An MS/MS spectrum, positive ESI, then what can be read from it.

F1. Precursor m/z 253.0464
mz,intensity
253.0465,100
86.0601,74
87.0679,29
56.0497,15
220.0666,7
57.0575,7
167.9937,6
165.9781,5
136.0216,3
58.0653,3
2-Morpholinothiobenzothiazole, c1ccc2sc(SN3CCOCC3)nc2c1; C11H12N2OS2, [M+H]+. No standard was run. (p = 1.00).
Chance of each structure for C11H12N2OS2 [M+H]+: 1.00 2-Morpholinothiobenzothiazole, c1ccc2sc(SN3CCOCC3)nc2c1; 0.00 none of these
Fragment ions: 253.0465 C11H13N2OS2+ (precursor); 167.9937 C7H6NS2+ (*Sc1nc2ccccc2s1); 165.9781 C7H4NS2+ (*Sc1nc2ccccc2s1); 136.0216 C7H6NS+ (*c1nc2ccccc2s1); 86.0601 C4H8NO+ (*N1CCOCC1); 58.0653 C3H8N+; 56.0497 C3H6N+
